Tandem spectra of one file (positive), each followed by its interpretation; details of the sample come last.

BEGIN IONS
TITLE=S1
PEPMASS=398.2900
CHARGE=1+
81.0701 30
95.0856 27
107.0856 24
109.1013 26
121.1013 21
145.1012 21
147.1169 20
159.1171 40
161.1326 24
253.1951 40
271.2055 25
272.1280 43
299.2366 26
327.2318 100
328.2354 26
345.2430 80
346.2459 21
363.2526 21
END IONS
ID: Ion C22H40NO5+, likely [M+NH4]+ of C22H36O5; structure open. Likely class: Steroids and steroid derivatives. Observed at 214 s.
Candidates for C22H36O5 [M+NH4]+, with the chance of each: Bisnorcholic acid, CC(C(=O)O)C1CCC2C3C(O)CC4CC(O)CCC4(C)C3CC(O)C12C (0.40); Dinoravicholic acid, CC(C(=O)O)C1C(O)CC2C3C(O)CC4CC(O)CCC4(C)C3CCC21C (0.08); Dinorhyocholic acid, CC(C(=O)O)C1CCC2C3C(O)C(O)C4CC(O)CCC4(C)C3CCC12C (0.05); not listed (0.47)
Fragment ions: m/z 81.0701 C6H9+; m/z 95.0856 C7H11+; m/z 107.0856 C8H11+; m/z 109.1013 C8H13+; m/z 121.1013 C9H13+; m/z 145.1012 C11H13+; m/z 147.1169 C11H15+; m/z 159.1171 C12H15+; m/z 161.1326 C12H17+; m/z 253.1951 C19H25+ loss of C3H15NO5; m/z 271.2055 C19H27O+ loss of C3H13NO4; m/z 299.2366 C21H31O+ loss of CH9NO4; m/z 327.2318 C22H31O2+ loss of H9NO3; m/z 345.2430 C22H33O3+ loss of 2 H2O + NH3; m/z 363.2526 C22H35O4+ loss of H2O + NH3

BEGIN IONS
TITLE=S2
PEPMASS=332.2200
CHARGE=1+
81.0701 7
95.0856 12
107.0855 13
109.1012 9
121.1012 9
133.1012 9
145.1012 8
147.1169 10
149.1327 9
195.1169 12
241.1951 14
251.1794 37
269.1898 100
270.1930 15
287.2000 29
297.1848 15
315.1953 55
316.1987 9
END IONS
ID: Ion C20H30NO3+, likely [M+NH4]+ of C20H26O3; structure open. Observed at 227 s.
Fragment ions: m/z 81.0701 C6H9+; m/z 95.0856 C7H11+; m/z 107.0855 C8H11+; m/z 109.1012 C8H13+; m/z 121.1012 C9H13+; m/z 133.1012 C10H13+ loss of C10H17NO3; m/z 145.1012 C11H13+ loss of C9H17NO3; m/z 147.1169 C11H15+ loss of C9H15NO3; m/z 149.1327 C11H17+ loss of C9H13NO3; m/z 241.1951 C18H25+ loss of C2H5NO3; m/z 251.1794 C19H23+ loss of CH7NO3; m/z 269.1898 C19H25O+ loss of CH5NO2; m/z 287.2000 C19H27O2+ loss of CH3NO; m/z 297.1848 C20H25O2+ loss of H2O + NH3; m/z 315.1953 C20H27O3+ loss of NH3

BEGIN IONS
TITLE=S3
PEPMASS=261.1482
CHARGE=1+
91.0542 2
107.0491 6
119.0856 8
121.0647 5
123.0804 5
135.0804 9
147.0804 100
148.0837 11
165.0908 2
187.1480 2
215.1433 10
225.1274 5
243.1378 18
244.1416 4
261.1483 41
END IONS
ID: Level 3: related to the [M+H]+ ion of 5-Methylmellein, Cc1ccc(O)c2c1CC(C)OC2=O, with +C5H8 (+68.0626 Da). Ion C16H21O3+, neutral C16H20O3. The formula is firmer than the structure. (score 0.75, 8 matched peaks). Observed at 236 s.
Fragment ions: m/z 91.0542 C7H7+ loss of C9H14O3; m/z 107.0491 C7H7O+ loss of C9H14O2; m/z 119.0856 C9H11+ loss of C7H10O3; m/z 123.0804 C8H11O+ loss of C8H10O2; m/z 147.0804 C10H11O+ loss of C6H10O2; m/z 165.0908 C10H13O2+ loss of C6H8O; m/z 187.1480 C14H19+ loss of C2H2O3; m/z 215.1433 C15H19O+ loss of CH2O2; m/z 243.1378 C16H19O2+ loss of H2O; m/z 261.1483 C16H21O3+ (precursor)

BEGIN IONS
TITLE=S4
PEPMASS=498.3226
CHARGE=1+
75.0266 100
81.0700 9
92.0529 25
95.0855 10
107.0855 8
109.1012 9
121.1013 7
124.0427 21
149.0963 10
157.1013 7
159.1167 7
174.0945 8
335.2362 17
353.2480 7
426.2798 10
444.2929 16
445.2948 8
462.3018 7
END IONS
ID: Ion C27H48NO5S+, likely [M+H]+ of C27H47NO5S; structure open. Likely class: Steroids and steroid derivatives. Observed at 236 s.
Candidates for C27H47NO5S [M+H]+, with the chance of each: CSCCNC(=O)CCC(C)C1CCC2C3C(O)C(O)C4CC(O)CCC4(C)C3CC(O)C12C (in silico) (0.12); CSCCNC(=O)CCC(C)C1CCC2C3C(O)CC4(O)CC(O)CCC4(C)C3CC(O)C12C (in silico) (0.04); not listed (0.84)
Fragment ions: m/z 75.0266 C3H7S+; m/z 81.0700 C6H9+; m/z 92.0529 C3H10NS+; m/z 95.0855 C7H11+; m/z 107.0855 C8H11+; m/z 109.1012 C8H13+; m/z 121.1013 C9H13+; m/z 124.0427 C3H10NO2S+; m/z 149.0963 C10H13O+; m/z 157.1013 C12H13+; m/z 159.1167 C12H15+; m/z 174.0945 C8H16NOS+; m/z 335.2362 C24H31O+ loss of C3H17NO4S; m/z 353.2480 C24H33O2+ loss of C3H15NO3S; m/z 444.2929 C27H42NO2S+ loss of 3 H2O; m/z 462.3018 C27H44NO3S+ loss of 2 H2O

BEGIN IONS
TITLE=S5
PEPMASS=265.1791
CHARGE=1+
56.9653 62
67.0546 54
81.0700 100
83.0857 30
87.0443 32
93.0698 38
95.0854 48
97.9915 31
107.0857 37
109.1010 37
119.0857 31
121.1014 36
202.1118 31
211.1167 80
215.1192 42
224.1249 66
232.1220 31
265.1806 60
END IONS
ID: Ion formula C16H25O3+; adduct and structure open. Observed at 237 s.
Fragment ions: m/z 67.0546 C5H7+ loss of C11H18O3; m/z 81.0700 C6H9+ loss of C10H16O3; m/z 83.0857 C6H11+ loss of C10H14O3; m/z 87.0443 C4H7O2+ loss of C12H18O; m/z 93.0698 C7H9+ loss of C9H16O3; m/z 95.0854 C7H11+ loss of C9H14O3; m/z 107.0857 C8H11+ loss of C8H14O3; m/z 109.1010 C8H13+ loss of C8H12O3; m/z 119.0857 C9H11+ loss of C7H14O3; m/z 121.1014 C9H13+ loss of C7H12O3; m/z 265.1806 C16H25O3+ (precursor)

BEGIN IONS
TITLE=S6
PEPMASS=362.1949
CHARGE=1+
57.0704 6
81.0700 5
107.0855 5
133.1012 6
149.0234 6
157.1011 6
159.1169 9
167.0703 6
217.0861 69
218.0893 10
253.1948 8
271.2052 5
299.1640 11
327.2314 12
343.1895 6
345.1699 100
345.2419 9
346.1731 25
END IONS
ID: Ion C20H28NO5+, likely [M+NH4]+ of C20H24O5; structure open. Observed at 240 s.
Fragment ions: m/z 57.0704 C4H9+; m/z 81.0700 C6H9+; m/z 107.0855 C8H11+; m/z 133.1012 C10H13+; m/z 149.0234 C8H5O3+; m/z 157.1011 C12H13+; m/z 159.1169 C12H15+; m/z 167.0703 C9H11O3+ loss of C11H17NO2; m/z 217.0861 C13H13O3+ loss of C7H15NO2; m/z 253.1948 C19H25+ loss of CH3NO5; m/z 271.2052 C19H27O+ loss of CHNO4; m/z 299.1640 C19H23O3+ loss of CH5NO2; m/z 345.1699 C20H25O5+ loss of NH3

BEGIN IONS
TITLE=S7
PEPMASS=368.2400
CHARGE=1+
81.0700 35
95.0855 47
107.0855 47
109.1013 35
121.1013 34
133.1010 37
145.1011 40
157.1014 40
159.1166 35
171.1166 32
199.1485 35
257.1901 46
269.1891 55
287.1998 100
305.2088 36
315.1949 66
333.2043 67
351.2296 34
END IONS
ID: Ion C20H34NO5+, likely [M+NH4]+ of C20H30O5; structure open. Observed at 242 s.
Fragment ions: m/z 81.0700 C6H9+; m/z 95.0855 C7H11+; m/z 107.0855 C8H11+; m/z 109.1013 C8H13+; m/z 121.1013 C9H13+; m/z 133.1010 C10H13+; m/z 145.1011 C11H13+; m/z 157.1014 C12H13+; m/z 159.1166 C12H15+; m/z 171.1166 C13H15+ loss of C7H19NO5; m/z 199.1485 C15H19+ loss of C5H15NO5; m/z 257.1901 C18H25O+ loss of C2H9NO4; m/z 269.1891 C19H25O+ loss of CH9NO4; m/z 287.1998 C19H27O2+ loss of CH7NO3; m/z 315.1949 C20H27O3+ loss of 2 H2O + NH3; m/z 333.2043 C20H29O4+ loss of H2O + NH3

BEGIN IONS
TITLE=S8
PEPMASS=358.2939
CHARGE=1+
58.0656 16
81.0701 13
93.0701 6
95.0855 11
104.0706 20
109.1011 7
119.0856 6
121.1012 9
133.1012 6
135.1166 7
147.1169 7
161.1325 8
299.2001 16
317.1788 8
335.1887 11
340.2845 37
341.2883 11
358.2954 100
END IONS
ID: Ion formula C20H40NO4+; adduct and structure open. Observed at 248 s.
Fragment ions: m/z 58.0656 C3H8N+; m/z 81.0701 C6H9+; m/z 93.0701 C7H9+; m/z 95.0855 C7H11+; m/z 104.0706 C4H10NO2+; m/z 109.1011 C8H13+; m/z 119.0856 C9H11+; m/z 121.1012 C9H13+; m/z 133.1012 C10H13+; m/z 135.1166 C10H15+; m/z 147.1169 C11H15+; m/z 161.1325 C12H17+ loss of C8H23NO4; m/z 340.2845 C20H38NO3+ loss of H2O; m/z 358.2954 C20H40NO4+ (precursor)

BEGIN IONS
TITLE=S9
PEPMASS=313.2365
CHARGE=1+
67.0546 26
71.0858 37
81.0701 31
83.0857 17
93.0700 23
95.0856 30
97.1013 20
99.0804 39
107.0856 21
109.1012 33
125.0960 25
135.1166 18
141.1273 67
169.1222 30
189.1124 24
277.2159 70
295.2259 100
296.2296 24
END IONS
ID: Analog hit: 8-hydroxy-8-(3-octyloxiran-2-yl)octanoic acid | CCCCCCCCC1OC1C(O)CCCCCCC(=O)O | [M+H-H2O]+ | delta +15.9949 | +O. Ion formula C18H33O4+. The link is tentative. Observed at 249 s.
Fragment ions: m/z 67.0546 C5H7+; m/z 71.0858 C5H11+; m/z 81.0701 C6H9+; m/z 83.0857 C6H11+; m/z 93.0700 C7H9+; m/z 95.0856 C7H11+; m/z 97.1013 C7H13+; m/z 99.0804 C6H11O+; m/z 107.0856 C8H11+; m/z 109.1012 C8H13+; m/z 125.0960 C8H13O+ loss of C10H20O3; m/z 135.1166 C10H15+ loss of C8H18O4; m/z 141.1273 C9H17O+ loss of C9H16O3; m/z 277.2159 C18H29O2+ loss of 2 H2O; m/z 295.2259 C18H31O3+ loss of H2O

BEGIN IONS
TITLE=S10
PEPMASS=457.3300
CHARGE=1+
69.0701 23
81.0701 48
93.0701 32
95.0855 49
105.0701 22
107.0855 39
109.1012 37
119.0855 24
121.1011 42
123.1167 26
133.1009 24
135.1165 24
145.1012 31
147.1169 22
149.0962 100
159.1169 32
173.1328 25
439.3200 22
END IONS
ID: Ion formula C29H45O4+; adduct and structure open. Another ion of the same compound would help confirm this. Observed at 257 s.
Fragment ions: m/z 69.0701 C5H9+; m/z 81.0701 C6H9+; m/z 93.0701 C7H9+; m/z 95.0855 C7H11+; m/z 105.0701 C8H9+; m/z 107.0855 C8H11+; m/z 109.1012 C8H13+; m/z 119.0855 C9H11+; m/z 121.1011 C9H13+; m/z 123.1167 C9H15+; m/z 133.1009 C10H13+; m/z 135.1165 C10H15+; m/z 145.1012 C11H13+; m/z 147.1169 C11H15+; m/z 149.0962 C10H13O+; m/z 159.1169 C12H15+; m/z 173.1328 C13H17+; m/z 439.3200 C29H43O3+ loss of H2O

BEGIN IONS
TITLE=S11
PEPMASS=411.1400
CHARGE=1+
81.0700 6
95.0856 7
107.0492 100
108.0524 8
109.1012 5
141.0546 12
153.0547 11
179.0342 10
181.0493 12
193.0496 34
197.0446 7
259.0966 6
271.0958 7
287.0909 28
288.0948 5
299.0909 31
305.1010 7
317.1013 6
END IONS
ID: Ion C23H23O7+, likely [M+H]+ of C23H22O7; structure open. Likely class: Diarylheptanoids. Observed at 259 s.
Candidates for C23H22O7 [M+H]+, with the chance of each: COc1cc(O)c(Cc2ccccc2O)c(O)c1C(=O)C(O)Cc1ccc(O)cc1 (in silico) (0.15); not listed (0.85)
Fragment ions: m/z 81.0700 C6H9+; m/z 95.0856 C7H11+; m/z 107.0492 C7H7O+; m/z 109.1012 C8H13+; m/z 141.0546 C7H9O3+; m/z 153.0547 C8H9O3+; m/z 179.0342 C9H7O4+; m/z 181.0493 C9H9O4+; m/z 193.0496 C10H9O4+; m/z 197.0446 C9H9O5+; m/z 259.0966 C15H15O4+ loss of C8H8O3; m/z 271.0958 C16H15O4+ loss of C7H8O3; m/z 287.0909 C16H15O5+ loss of C7H8O2; m/z 299.0909 C17H15O5+ loss of C6H8O2; m/z 305.1010 C16H17O6+ loss of C7H6O; m/z 317.1013 C17H17O6+ loss of C6H6O

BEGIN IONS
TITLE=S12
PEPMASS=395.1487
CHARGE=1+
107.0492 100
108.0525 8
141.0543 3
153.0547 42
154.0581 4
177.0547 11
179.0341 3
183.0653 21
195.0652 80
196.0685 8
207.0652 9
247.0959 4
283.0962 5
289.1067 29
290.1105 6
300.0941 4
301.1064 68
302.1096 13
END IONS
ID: Ion C23H23O6+, likely [M+H]+ of C23H22O6; structure open. Likely class: Diarylheptanoids. Observed at 291 s.
Candidates for C23H22O6 [M+H]+, with the chance of each: COc1cc(O)c(Cc2ccccc2O)c(O)c1C(=O)CCc1ccc(O)cc1 (0.47); not listed (0.53)
Fragment ions: m/z 107.0492 C7H7O+; m/z 153.0547 C8H9O3+; m/z 177.0547 C10H9O3+; m/z 183.0653 C9H11O4+; m/z 195.0652 C10H11O4+; m/z 207.0652 C11H11O4+ loss of C12H12O2; m/z 283.0962 C17H15O4+ loss of C6H8O2; m/z 289.1067 C16H17O5+ loss of C7H6O; m/z 301.1064 C17H17O5+ loss of C6H6O

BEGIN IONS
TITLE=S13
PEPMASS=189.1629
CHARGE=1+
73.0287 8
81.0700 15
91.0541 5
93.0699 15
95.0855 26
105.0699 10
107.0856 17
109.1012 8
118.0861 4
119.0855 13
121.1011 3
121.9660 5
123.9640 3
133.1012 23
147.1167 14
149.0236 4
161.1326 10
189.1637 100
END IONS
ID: Ion formula C14H21+; adduct and structure open. Observed at 296 s.
Fragment ions: m/z 81.0700 C6H9+ loss of C8H12; m/z 91.0541 C7H7+ loss of C7H14; m/z 93.0699 C7H9+ loss of C7H12; m/z 95.0855 C7H11+ loss of C7H10; m/z 105.0699 C8H9+ loss of C6H12; m/z 107.0856 C8H11+ loss of C6H10; m/z 109.1012 C8H13+ loss of C6H8; m/z 119.0855 C9H11+ loss of C5H10; m/z 121.1011 C9H13+ loss of C5H8; m/z 133.1012 C10H13+ loss of C4H8; m/z 147.1167 C11H15+ loss of C3H6; m/z 161.1326 C12H17+ loss of C2H4; m/z 189.1637 C14H21+ (precursor)

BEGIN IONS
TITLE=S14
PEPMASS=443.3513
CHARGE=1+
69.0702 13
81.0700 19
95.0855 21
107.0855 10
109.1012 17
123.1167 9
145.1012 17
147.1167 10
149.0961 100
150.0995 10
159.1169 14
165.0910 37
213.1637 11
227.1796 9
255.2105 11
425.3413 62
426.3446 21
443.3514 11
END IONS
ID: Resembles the [M+H-H2O]+ spectrum of 7alpha-Hydroxycholesterol (CC(C)CCCC(C)C1CCC2C3C(O)C=C4CC(O)CCC4(C)C3CCC12C, m/z 385.3465); the precursor differs by +C2H2O2. That gives C29H47O3+. The link is tentative. Observed at 314 s.
Fragment ions: m/z 69.0702 C5H9+; m/z 81.0700 C6H9+; m/z 95.0855 C7H11+; m/z 107.0855 C8H11+; m/z 109.1012 C8H13+; m/z 123.1167 C9H15+; m/z 145.1012 C11H13+; m/z 147.1167 C11H15+; m/z 159.1169 C12H15+; m/z 165.0910 C10H13O2+; m/z 213.1637 C16H21+; m/z 227.1796 C17H23+; m/z 255.2105 C19H27+ loss of C10H20O3; m/z 425.3413 C29H45O2+ loss of H2O; m/z 443.3514 C29H47O3+ (precursor)

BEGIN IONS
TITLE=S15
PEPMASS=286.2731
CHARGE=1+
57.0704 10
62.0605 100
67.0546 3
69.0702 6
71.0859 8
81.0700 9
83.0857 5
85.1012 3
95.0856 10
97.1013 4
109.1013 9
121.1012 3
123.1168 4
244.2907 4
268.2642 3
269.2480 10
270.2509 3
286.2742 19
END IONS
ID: NAE 15:0, C17H35NO2, [M+H]+; N-acylethanolamine by its class-specific fragments. Observed at 322 s.
Fragment ions: m/z 57.0704 C4H9+; m/z 62.0605 C2H8NO+; m/z 69.0702 C5H9+; m/z 71.0859 C5H11+; m/z 81.0700 C6H9+; m/z 83.0857 C6H11+; m/z 95.0856 C7H11+ loss of C10H25NO2; m/z 109.1013 C8H13+ loss of C9H23NO2; m/z 123.1168 C9H15+ loss of C8H21NO2; m/z 269.2480 C17H33O2+ loss of NH3; m/z 286.2742 C17H36NO2+ (precursor)

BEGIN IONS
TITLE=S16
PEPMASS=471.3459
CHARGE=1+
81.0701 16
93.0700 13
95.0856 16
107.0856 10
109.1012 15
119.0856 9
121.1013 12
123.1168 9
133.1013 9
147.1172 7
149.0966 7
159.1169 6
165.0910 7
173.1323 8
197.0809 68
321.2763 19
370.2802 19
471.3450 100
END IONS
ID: Ion formula probably C30H47O4+. Likely class: Prenol lipids. Observed at 335 s.
Fragment ions: m/z 81.0701 C6H9+; m/z 93.0700 C7H9+; m/z 95.0856 C7H11+; m/z 107.0856 C8H11+; m/z 109.1012 C8H13+; m/z 119.0856 C9H11+; m/z 121.1013 C9H13+; m/z 123.1168 C9H15+; m/z 133.1013 C10H13+; m/z 147.1172 C11H15+; m/z 149.0966 C10H13O+; m/z 159.1169 C12H15+; m/z 165.0910 C10H13O2+; m/z 173.1323 C13H17+; m/z 197.0809 C10H13O4+; m/z 471.3450 C30H47O4+ (precursor)

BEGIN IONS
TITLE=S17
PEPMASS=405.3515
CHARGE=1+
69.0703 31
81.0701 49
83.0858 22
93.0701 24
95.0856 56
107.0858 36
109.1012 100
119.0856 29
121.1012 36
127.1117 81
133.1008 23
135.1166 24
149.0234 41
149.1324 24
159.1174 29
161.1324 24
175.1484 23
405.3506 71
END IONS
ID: Ion formula C30H45+; adduct and structure open. Observed at 335 s.
Candidates for C30H48O2 [M+H-2H2O]+, with the chance of each: Ganodermadiol, CC(=CCCC(C)C1CCC2(C)C3=CCC4C(C)(CCC(O)C4(C)C)C3=CCC12C)CO (0.11); not listed (0.89)
Fragment ions: m/z 69.0703 C5H9+; m/z 81.0701 C6H9+; m/z 83.0858 C6H11+; m/z 93.0701 C7H9+; m/z 95.0856 C7H11+; m/z 107.0858 C8H11+; m/z 109.1012 C8H13+; m/z 119.0856 C9H11+; m/z 121.1012 C9H13+; m/z 133.1008 C10H13+; m/z 135.1166 C10H15+; m/z 149.1324 C11H17+; m/z 159.1174 C12H15+; m/z 161.1324 C12H17+; m/z 175.1484 C13H19+; m/z 405.3506 C30H45+ (precursor)

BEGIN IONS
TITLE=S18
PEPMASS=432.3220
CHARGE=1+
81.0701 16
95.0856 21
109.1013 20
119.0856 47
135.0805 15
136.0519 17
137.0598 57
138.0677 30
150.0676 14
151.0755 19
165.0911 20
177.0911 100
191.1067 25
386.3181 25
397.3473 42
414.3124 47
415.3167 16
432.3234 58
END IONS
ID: Ion C25H42N3O3+; neutral C25H41N3O3, RDBE 7; structure open. Observed at 339 s.
Fragment ions: m/z 81.0701 C6H9+; m/z 95.0856 C7H11+; m/z 109.1013 C8H13+; m/z 119.0856 C9H11+; m/z 135.0805 C9H11O+; m/z 136.0519 C8H8O2+•; m/z 137.0598 C8H9O2+; m/z 138.0677 C8H10O2+•; m/z 150.0676 C9H10O2+•; m/z 151.0755 C9H11O2+; m/z 165.0911 C10H13O2+; m/z 177.0911 C11H13O2+; m/z 191.1067 C12H15O2+; m/z 386.3181 C24H40N3O+ loss of CH2O2; m/z 414.3124 C25H40N3O2+ loss of H2O; m/z 432.3234 C25H42N3O3+ (precursor)

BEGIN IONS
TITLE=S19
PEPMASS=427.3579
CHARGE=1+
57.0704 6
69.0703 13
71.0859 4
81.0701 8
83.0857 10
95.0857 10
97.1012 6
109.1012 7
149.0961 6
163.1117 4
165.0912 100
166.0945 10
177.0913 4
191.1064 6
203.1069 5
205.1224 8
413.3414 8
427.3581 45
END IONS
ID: Ion formula C29H47O2+; adduct and structure open. Likely class: Prenol lipids. Observed at 344 s.
Fragment ions: m/z 57.0704 C4H9+; m/z 69.0703 C5H9+; m/z 71.0859 C5H11+; m/z 81.0701 C6H9+; m/z 83.0857 C6H11+; m/z 95.0857 C7H11+; m/z 97.1012 C7H13+; m/z 109.1012 C8H13+; m/z 149.0961 C10H13O+; m/z 163.1117 C11H15O+; m/z 165.0912 C10H13O2+; m/z 177.0913 C11H13O2+; m/z 191.1064 C12H15O2+; m/z 203.1069 C13H15O2+; m/z 205.1224 C13H17O2+; m/z 413.3414 C28H45O2+ loss of CH2; m/z 427.3581 C29H47O2+ (precursor)

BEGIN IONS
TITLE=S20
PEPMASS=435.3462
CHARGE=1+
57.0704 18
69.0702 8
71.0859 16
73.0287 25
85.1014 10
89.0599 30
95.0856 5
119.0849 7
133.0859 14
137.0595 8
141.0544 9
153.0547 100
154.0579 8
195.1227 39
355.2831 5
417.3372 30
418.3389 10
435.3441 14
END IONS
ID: Ion formula C27H47O4+; adduct and structure open. Observed at 346 s.
Fragment ions: m/z 57.0704 C4H9+; m/z 69.0702 C5H9+; m/z 71.0859 C5H11+; m/z 73.0287 C3H5O2+; m/z 85.1014 C6H13+; m/z 95.0856 C7H11+; m/z 119.0849 C9H11+; m/z 137.0595 C8H9O2+; m/z 141.0544 C7H9O3+; m/z 153.0547 C8H9O3+; m/z 355.2831 C21H39O4+ loss of C6H8; m/z 417.3372 C27H45O3+ loss of H2O; m/z 435.3441 C27H47O4+ (precursor)

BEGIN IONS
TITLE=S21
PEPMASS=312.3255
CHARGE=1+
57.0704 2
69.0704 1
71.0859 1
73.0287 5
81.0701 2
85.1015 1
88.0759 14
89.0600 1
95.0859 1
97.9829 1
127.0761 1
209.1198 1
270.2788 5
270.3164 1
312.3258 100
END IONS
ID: Ion C20H42NO+, likely [M+H]+ of C20H41NO; structure open. Observed at 355 s.
Candidates for C20H41NO [M+H]+, with the chance of each: N-hexadecylbutanamide, CCCCCCCCCCCCCCCCNC(=O)CCC (0.35); N-hexadecyl-2-methylpropanamide, CCCCCCCCCCCCCCCCNC(=O)C(C)C (0.04); not listed (0.61)
Fragment ions: m/z 57.0704 C4H9+; m/z 69.0704 C5H9+; m/z 71.0859 C5H11+; m/z 81.0701 C6H9+; m/z 85.1015 C6H13+; m/z 88.0759 C4H10NO+; m/z 95.0859 C7H11+; m/z 270.2788 C17H36NO+ loss of C3H6; m/z 270.3164 C18H40N+ loss of C2H2O; m/z 312.3258 C20H42NO+ (precursor)

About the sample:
Source: Rattus norvegicus
MS platform: Q Exactive
Preparation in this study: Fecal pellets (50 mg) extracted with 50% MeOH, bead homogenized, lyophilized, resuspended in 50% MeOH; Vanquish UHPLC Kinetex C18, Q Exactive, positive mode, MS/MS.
Material: feces
Dataset: ONR RatStudy
